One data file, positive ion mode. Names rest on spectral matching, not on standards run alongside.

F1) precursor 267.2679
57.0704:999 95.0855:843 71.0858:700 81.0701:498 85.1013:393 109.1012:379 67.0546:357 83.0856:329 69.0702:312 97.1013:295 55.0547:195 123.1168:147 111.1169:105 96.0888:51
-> Ion formula C18H35O+; adduct and structure open. tR 503 s.
Ranked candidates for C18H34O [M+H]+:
  5% octadec-1-yn-3-ol, C#CC(O)CCCCCCCCCCCCCCC
  5% octadec-1-en-5-one, C=CCCC(=O)CCCCCCCCCCCCC
  4% octadec-17-en-6-one, C=CCCCCCCCCCCC(=O)CCCCC
  86% none of these
Annotated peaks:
  55.0547 C4H7+
  57.0704 C4H9+
  67.0546 C5H7+
  69.0702 C5H9+
  71.0858 C5H11+
  81.0701 C6H9+
  83.0856 C6H11+
  85.1013 C6H13+
  95.0855 C7H11+
  97.1013 C7H13+
  109.1012 C8H13+
  111.1169 C8H15+
  123.1168 C9H15+

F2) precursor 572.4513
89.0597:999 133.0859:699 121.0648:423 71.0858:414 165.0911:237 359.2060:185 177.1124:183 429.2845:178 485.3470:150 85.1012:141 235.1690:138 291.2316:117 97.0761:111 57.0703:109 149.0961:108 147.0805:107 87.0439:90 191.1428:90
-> Likely formula C32H58O7 ([M+NH4]+, ion C32H62NO7+). Class: Benzene and substituted derivatives. tR 503 s.
Annotated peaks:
  57.0703 C4H9+
  71.0858 C5H11+
  85.1012 C6H13+
  87.0439 C4H7O2+
  121.0648 C8H9O+
  147.0805 C10H11O+
  149.0961 C10H13O+
  165.0911 C10H13O2+
  191.1428 C13H19O+
  235.1690 C15H23O2+
  291.2316 C19H31O2+
  359.2060 C18H31O7+
  429.2845 C23H41O7+
  485.3470 C27H49O7+

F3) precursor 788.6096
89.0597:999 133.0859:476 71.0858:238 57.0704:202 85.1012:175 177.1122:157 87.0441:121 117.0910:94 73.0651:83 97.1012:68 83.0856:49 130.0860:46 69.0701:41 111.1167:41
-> Likely formula C40H82O13 ([M+NH4]+, ion C40H86NO13+). Class: Organooxygen compounds. tR 508 s.
Ranked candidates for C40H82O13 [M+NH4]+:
  30% CCCCCCCCCCCCCCCCOCCOCCOCCOCCOCCOCCOCCOCCOCCOCCOCCOCCO
  70% none of these
Annotated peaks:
  57.0704 C4H9+
  69.0701 C5H9+
  71.0858 C5H11+
  73.0651 C4H9O+
  83.0856 C6H11+
  85.1012 C6H13+
  87.0441 C4H7O2+
  89.0597 C4H9O2+
  97.1012 C7H13+
  111.1167 C8H15+
  117.0910 C6H13O2+
  177.1122 C8H17O4+

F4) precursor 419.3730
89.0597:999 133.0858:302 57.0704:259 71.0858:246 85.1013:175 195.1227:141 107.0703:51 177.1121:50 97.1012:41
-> Ion formula C24H51O5+; adduct and structure open. Class: Organooxygen compounds. tR 510 s.
Annotated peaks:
  57.0704 C4H9+
  71.0858 C5H11+
  85.1013 C6H13+
  97.1012 C7H13+
  107.0703 C4H11O3+
  195.1227 C8H19O5+

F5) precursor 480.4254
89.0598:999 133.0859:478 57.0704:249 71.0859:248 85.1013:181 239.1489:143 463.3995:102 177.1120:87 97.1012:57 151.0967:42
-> Likely formula C26H54O6 ([M+NH4]+, ion C26H58NO6+). Class: Organooxygen compounds. tR 511 s.
Ranked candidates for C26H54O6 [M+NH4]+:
  48% 2-[2-[2-[2-(2-hexadecoxyethoxy)ethoxy]ethoxy]ethoxy]ethanol, CCCCCCCCCCCCCCCCOCCOCCOCCOCCOCCO
  52% none of these
Annotated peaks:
  57.0704 C4H9+
  71.0859 C5H11+
  85.1013 C6H13+
  97.1012 C7H13+
  151.0967 C6H15O4+
  239.1489 C10H23O6+
  463.3995 C26H55O6+

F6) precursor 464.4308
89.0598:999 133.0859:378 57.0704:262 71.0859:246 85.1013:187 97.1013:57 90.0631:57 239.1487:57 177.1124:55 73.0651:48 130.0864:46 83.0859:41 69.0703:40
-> Likely formula C26H54O5 ([M+NH4]+, ion C26H58NO5+). tR 513 s.
Ranked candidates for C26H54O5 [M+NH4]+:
  20% CCCCCCCCCCCCCCOCCOCCOCCOCCOCCCC (in silico)
  80% none of these
Annotated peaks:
  57.0704 C4H9+
  69.0703 C5H9+
  71.0859 C5H11+
  73.0651 C4H9O+
  83.0859 C6H11+
  85.1013 C6H13+
  97.1013 C7H13+

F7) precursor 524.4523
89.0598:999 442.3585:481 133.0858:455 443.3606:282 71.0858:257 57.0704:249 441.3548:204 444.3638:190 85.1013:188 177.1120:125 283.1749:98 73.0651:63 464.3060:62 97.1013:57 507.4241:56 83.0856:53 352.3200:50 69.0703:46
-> Likely formula C28H58O7 ([M+NH4]+, ion C28H62NO7+). Class: Organooxygen compounds. tR 514 s.
Ranked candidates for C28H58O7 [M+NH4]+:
  49% CCCCCCCCCCCCCCCCOCCOCCOCCOCCOCCOCCO
  51% none of these
Annotated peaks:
  57.0704 C4H9+
  69.0703 C5H9+
  71.0858 C5H11+
  73.0651 C4H9O+
  83.0856 C6H11+
  85.1013 C6H13+
  97.1013 C7H13+
  283.1749 C12H27O7+
  507.4241 C28H59O7+

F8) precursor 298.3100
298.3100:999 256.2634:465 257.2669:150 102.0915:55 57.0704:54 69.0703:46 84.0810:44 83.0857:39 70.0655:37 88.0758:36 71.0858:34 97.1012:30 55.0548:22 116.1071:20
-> Likely formula C19H39NO ([M+H]+, ion C19H40NO+). tR 515 s.
Annotated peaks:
  55.0548 C4H7+
  57.0704 C4H9+
  69.0703 C5H9+
  70.0655 C4H8N+
  71.0858 C5H11+
  83.0857 C6H11+
  84.0810 C5H10N+
  88.0758 C4H10NO+
  97.1012 C7H13+
  102.0915 C5H12NO+
  116.1071 C6H14NO+
  256.2634 C16H34NO+
  298.3100 C19H40NO+ (precursor)

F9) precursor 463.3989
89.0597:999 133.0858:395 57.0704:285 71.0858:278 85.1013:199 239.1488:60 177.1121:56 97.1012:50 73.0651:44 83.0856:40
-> Ion formula C26H55O6+; adduct and structure open. tR 516 s.
Annotated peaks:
  57.0704 C4H9+
  71.0858 C5H11+
  73.0651 C4H9O+
  83.0856 C6H11+
  85.1013 C6H13+
  97.1012 C7H13+
  239.1488 C10H23O6+

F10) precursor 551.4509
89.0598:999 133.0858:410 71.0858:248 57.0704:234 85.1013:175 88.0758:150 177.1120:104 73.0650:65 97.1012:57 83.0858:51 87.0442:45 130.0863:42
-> Ion formula C30H63O8+; adduct and structure open. tR 517 s.
Annotated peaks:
  57.0704 C4H9+
  71.0858 C5H11+
  73.0650 C4H9O+
  83.0858 C6H11+
  85.1013 C6H13+
  87.0442 C4H7O2+
  97.1012 C7H13+

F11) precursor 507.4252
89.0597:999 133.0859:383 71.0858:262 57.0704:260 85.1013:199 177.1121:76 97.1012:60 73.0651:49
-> Ion formula C28H59O7+; adduct and structure open. tR 518 s.
Annotated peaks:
  57.0704 C4H9+
  71.0858 C5H11+
  73.0651 C4H9O+
  85.1013 C6H13+
  97.1012 C7H13+

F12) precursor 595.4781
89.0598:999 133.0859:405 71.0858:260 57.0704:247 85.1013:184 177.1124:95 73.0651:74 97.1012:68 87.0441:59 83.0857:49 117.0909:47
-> Ion formula C32H67O9+; adduct and structure open. tR 524 s.
Annotated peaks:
  57.0704 C4H9+
  71.0858 C5H11+
  73.0651 C4H9O+
  83.0857 C6H11+
  85.1013 C6H13+
  87.0441 C4H7O2+
  97.1012 C7H13+
  117.0909 C6H13O2+

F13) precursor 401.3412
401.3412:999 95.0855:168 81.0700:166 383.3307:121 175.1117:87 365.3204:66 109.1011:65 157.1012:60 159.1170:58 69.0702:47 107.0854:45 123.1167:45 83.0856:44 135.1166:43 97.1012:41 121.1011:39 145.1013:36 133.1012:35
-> Neutral formula C27H44O2 ([M+H]+); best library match 7-Oxocholesterol, SMILES CC(C)CCCC(C)C1CCC2C3C(=O)C=C4CC(O)CCC4(C)C3CCC12C. (Lipids and lipid-like molecules > Steroids and steroid derivatives). tR 528 s.
Annotated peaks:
  69.0702 C5H9+
  81.0700 C6H9+
  83.0856 C6H11+
  95.0855 C7H11+
  107.0854 C8H11+
  109.1011 C8H13+
  121.1011 C9H13+
  123.1167 C9H15+
  135.1166 C10H15+
  145.1013 C11H13+
  157.1012 C12H13+
  159.1170 C12H15+
  175.1117 C12H15O+
  365.3204 C27H41+
  383.3307 C27H43O+
  401.3412 C27H45O2+ (precursor)

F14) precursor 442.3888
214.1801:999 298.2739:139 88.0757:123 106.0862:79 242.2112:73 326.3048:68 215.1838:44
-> Ion formula C26H52NO4+; adduct and structure open. Class: Fatty Acyls. tR 530 s.
Annotated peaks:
  88.0757 C4H10NO+
  106.0862 C4H12NO2+
  214.1801 C12H24NO2+
  242.2112 C14H28NO2+
  298.2739 C18H36NO2+
  326.3048 C20H40NO2+

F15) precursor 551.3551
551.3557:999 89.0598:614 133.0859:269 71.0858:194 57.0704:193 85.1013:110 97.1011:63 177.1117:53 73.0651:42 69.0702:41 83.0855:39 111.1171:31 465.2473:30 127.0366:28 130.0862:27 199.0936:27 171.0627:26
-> Likely formula C29H52O8 ([M+Na]+, ion C29H52NaO8+). tR 532 s.
Ranked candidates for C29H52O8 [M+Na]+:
  36% CCCCCCC(C)(C)c1ccc(OCCOCCOCCOCCOCCOCCOCCO)cc1
  5% CCCCCCCCCc1ccc(OCCOCCOCCOCCOCCOCCOCCO)cc1
  59% none of these
Annotated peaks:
  57.0704 C4H9+
  69.0702 C5H9+
  71.0858 C5H11+
  73.0651 C4H9O+
  83.0855 C6H11+
  85.1013 C6H13+
  97.1011 C7H13+
  111.1171 C8H15+
  127.0366 C4H8NaO3+
  171.0627 C6H12NaO4+
  199.0936 C8H16NaO4+
  465.2473 C23H38NaO8+
  551.3557 C29H52NaO8+ (precursor)

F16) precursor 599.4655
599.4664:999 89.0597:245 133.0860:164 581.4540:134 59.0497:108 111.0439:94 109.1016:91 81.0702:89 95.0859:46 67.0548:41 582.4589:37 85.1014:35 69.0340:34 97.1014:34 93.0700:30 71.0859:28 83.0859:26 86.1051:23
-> Ion formula C36H64NaO5+; adduct and structure open. This ion alone may not settle the call. tR 533 s.
Annotated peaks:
  59.0497 C3H7O+
  67.0548 C5H7+
  69.0340 C4H5O+
  71.0859 C5H11+
  81.0702 C6H9+
  83.0859 C6H11+
  85.1014 C6H13+
  93.0700 C7H9+
  95.0859 C7H11+
  97.1014 C7H13+
  109.1016 C8H13+
  111.0439 C6H7O2+
  581.4540 C36H62NaO4+
  599.4664 C36H64NaO5+ (precursor)

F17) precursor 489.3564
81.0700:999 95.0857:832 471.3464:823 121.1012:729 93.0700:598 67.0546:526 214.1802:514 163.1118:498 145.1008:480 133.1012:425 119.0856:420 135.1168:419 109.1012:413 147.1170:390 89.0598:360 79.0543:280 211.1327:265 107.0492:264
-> Ion formula C30H49O5+; adduct and structure open. tR 535 s.
Annotated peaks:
  67.0546 C5H7+
  79.0543 C6H7+
  81.0700 C6H9+
  93.0700 C7H9+
  95.0857 C7H11+
  107.0492 C7H7O+
  109.1012 C8H13+
  119.0856 C9H11+
  121.1012 C9H13+
  135.1168 C10H15+
  145.1008 C11H13+
  147.1170 C11H15+
  163.1118 C11H15O+
  211.1327 C12H19O3+
  471.3464 C30H47O4+

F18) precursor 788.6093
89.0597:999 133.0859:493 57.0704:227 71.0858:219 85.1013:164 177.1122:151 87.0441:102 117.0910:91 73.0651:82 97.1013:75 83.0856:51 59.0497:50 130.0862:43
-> Likely formula C40H82O13 ([M+NH4]+, ion C40H86NO13+). Class: Organooxygen compounds. tR 539 s.
Ranked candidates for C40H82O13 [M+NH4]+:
  30% CCCCCCCCCCCCCCCCOCCOCCOCCOCCOCCOCCOCCOCCOCCOCCOCCOCCO
  70% none of these
Annotated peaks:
  57.0704 C4H9+
  59.0497 C3H7O+
  71.0858 C5H11+
  73.0651 C4H9O+
  83.0856 C6H11+
  85.1013 C6H13+
  87.0441 C4H7O2+
  89.0597 C4H9O2+
  97.1013 C7H13+
  117.0910 C6H13O2+
  177.1122 C8H17O4+

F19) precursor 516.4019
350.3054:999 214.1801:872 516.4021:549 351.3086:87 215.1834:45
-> Likely formula C30H55NO4 ([M+Na]+, ion C30H55NNaO4+). Class: Fatty Acyls. This ion alone may not settle the call. tR 543 s.
Annotated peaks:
  214.1801 C12H24NO2+
  350.3054 C22H40NO2+
  516.4021 C30H55NNaO4+ (precursor)

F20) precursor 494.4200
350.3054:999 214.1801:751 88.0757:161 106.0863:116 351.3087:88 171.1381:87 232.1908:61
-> Likely formula C30H55NO4 ([M+H]+, ion C30H56NO4+). tR 543 s.
Ranked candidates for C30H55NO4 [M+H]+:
  12% CCCCCC=CCC=CCCCCCCCC(=O)N(CCO)CCOC(=O)CCCCCCC (in silico)
  6% CCCCCC=CCC=CCCCCCCCC(=O)OCCN(CCO)C(=O)CCCCCCC (in silico)
  82% none of these
Annotated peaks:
  88.0757 C4H10NO+
  106.0863 C4H12NO2+
  171.1381 C10H19O2+
  214.1801 C12H24NO2+
  232.1908 C12H26NO3+
  350.3054 C22H40NO2+

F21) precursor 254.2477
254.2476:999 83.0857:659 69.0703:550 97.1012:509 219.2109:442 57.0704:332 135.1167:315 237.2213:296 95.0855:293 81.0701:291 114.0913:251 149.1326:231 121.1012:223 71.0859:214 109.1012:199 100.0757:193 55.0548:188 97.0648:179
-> Ion formula C16H32NO+; adduct and structure open. Class: Fatty Acyls. tR 543 s.
Annotated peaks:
  55.0548 C4H7+
  57.0704 C4H9+
  69.0703 C5H9+
  71.0859 C5H11+
  81.0701 C6H9+
  83.0857 C6H11+
  95.0855 C7H11+
  97.0648 C6H9O+
  97.1012 C7H13+
  100.0757 C5H10NO+
  109.1012 C8H13+
  114.0913 C6H12NO+
  121.1012 C9H13+
  135.1167 C10H15+
  219.2109 C16H27+
  237.2213 C16H29O+
  254.2476 C16H32NO+ (precursor)

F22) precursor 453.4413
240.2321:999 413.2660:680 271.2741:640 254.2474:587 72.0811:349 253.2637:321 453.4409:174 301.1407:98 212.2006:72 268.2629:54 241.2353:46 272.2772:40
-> Likely formula C28H56N2O2 ([M+H]+, ion C28H57N2O2+). Class: Fatty Acyls. tR 545 s.
Ranked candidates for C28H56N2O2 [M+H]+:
  15% CCCCCCCCCCCC(=O)NCCCN(C)C(=O)CCCCCCCCCCC (in silico)
  85% none of these
Annotated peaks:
  72.0811 C4H10N+
  212.2006 C13H26NO+
  240.2321 C15H30NO+
  253.2637 C16H33N2+
  254.2474 C16H32NO+
  268.2629 C17H34NO+
  271.2741 C16H35N2O+
  453.4409 C28H57N2O2+ (precursor)

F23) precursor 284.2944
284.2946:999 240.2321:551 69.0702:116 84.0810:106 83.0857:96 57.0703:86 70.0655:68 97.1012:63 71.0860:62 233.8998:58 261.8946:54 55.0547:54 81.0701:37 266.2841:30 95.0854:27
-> Likely formula C18H37NO ([M+H]+, ion C18H38NO+). tR 548 s.
Annotated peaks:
  55.0547 C4H7+
  57.0703 C4H9+
  69.0702 C5H9+
  70.0655 C4H8N+
  71.0860 C5H11+
  81.0701 C6H9+
  83.0857 C6H11+
  84.0810 C5H10N+
  95.0854 C7H11+
  97.1012 C7H13+
  240.2321 C15H30NO+
  266.2841 C18H36N+
  284.2946 C18H38NO+ (precursor)

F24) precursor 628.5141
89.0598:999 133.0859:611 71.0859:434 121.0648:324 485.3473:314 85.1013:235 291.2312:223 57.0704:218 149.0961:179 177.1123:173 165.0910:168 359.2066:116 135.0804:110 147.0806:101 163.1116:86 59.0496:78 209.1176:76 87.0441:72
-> Likely formula C36H66O7 ([M+NH4]+, ion C36H70NO7+). tR 557 s.
Ranked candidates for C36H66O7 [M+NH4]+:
  9% CCCCCCCCCOCCOCCOCCOCCOCCOCCOc1ccc(CCCCCCCCC)cc1 (in silico)
  7% CCCCCCCCCCCCCCCCCCc1ccc(OCCOCCOCCOCCOCCOCCO)cc1
  84% none of these
Annotated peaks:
  57.0704 C4H9+
  59.0496 C3H7O+
  71.0859 C5H11+
  85.1013 C6H13+
  87.0441 C4H7O2+
  121.0648 C8H9O+
  135.0804 C9H11O+
  147.0806 C10H11O+
  149.0961 C10H13O+
  163.1116 C11H15O+
  165.0910 C10H13O2+
  209.1176 C12H17O3+
  291.2312 C19H31O2+
  359.2066 C18H31O7+
  485.3473 C27H49O7+

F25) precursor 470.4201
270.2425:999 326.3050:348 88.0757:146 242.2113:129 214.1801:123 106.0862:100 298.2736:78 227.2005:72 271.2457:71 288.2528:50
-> Ion formula C28H56NO4+; adduct and structure open. Class: Fatty Acyls. tR 558 s.
Annotated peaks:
  88.0757 C4H10NO+
  106.0862 C4H12NO2+
  214.1801 C12H24NO2+
  227.2005 C14H27O2+
  242.2113 C14H28NO2+
  270.2425 C16H32NO2+
  288.2528 C16H34NO3+
  298.2736 C18H36NO2+
  326.3050 C20H40NO2+

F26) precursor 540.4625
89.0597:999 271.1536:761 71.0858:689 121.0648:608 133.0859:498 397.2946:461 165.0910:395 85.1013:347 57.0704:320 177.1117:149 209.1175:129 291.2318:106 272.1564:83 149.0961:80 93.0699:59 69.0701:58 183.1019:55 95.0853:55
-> Likely formula C32H58O5 ([M+NH4]+, ion C32H62NO5+). tR 558 s.
Annotated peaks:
  57.0704 C4H9+
  69.0701 C5H9+
  71.0858 C5H11+
  85.1013 C6H13+
  93.0699 C7H9+
  95.0853 C7H11+
  121.0648 C8H9O+
  149.0961 C10H13O+
  165.0910 C10H13O2+
  183.1019 C10H15O3+
  209.1175 C12H17O3+
  271.1536 C14H23O5+
  291.2318 C19H31O2+
  397.2946 C23H41O5+

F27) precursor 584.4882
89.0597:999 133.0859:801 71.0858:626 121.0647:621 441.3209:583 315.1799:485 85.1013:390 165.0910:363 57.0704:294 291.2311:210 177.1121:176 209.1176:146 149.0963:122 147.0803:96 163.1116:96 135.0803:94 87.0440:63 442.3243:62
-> Likely formula C34H62O6 ([M+NH4]+, ion C34H66NO6+). tR 559 s.
Annotated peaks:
  57.0704 C4H9+
  71.0858 C5H11+
  85.1013 C6H13+
  87.0440 C4H7O2+
  121.0647 C8H9O+
  135.0803 C9H11O+
  147.0803 C10H11O+
  149.0963 C10H13O+
  163.1116 C11H15O+
  165.0910 C10H13O2+
  209.1176 C12H17O3+
  291.2311 C19H31O2+
  315.1799 C16H27O6+
  441.3209 C25H45O6+

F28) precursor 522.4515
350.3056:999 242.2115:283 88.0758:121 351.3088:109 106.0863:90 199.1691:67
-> Best ion formula, uncertain: C32H60NO4+. tR 567 s.
Annotated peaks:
  88.0758 C4H10NO+
  106.0863 C4H12NO2+
  199.1691 C12H23O2+
  242.2115 C14H28NO2+
  350.3056 C22H40NO2+

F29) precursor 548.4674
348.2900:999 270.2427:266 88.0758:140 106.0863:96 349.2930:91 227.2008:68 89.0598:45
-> Best ion formula, uncertain: C34H62NO4+. tR 573 s.
Annotated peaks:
  88.0758 C4H10NO+
  106.0863 C4H12NO2+
  227.2008 C14H27O2+
  270.2427 C16H32NO2+
  348.2900 C22H38NO2+

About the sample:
Species: Mus musculus
Acquired on: Q Exactive
Sample: treatment: control (no sleep deprivation); method: C18 reverse phase, positive mode, Q Exactive; material: serum; strain: C57BL/6N; extract: methanol-water (4:1); health: healthy
Study: ONR Primary - plasma
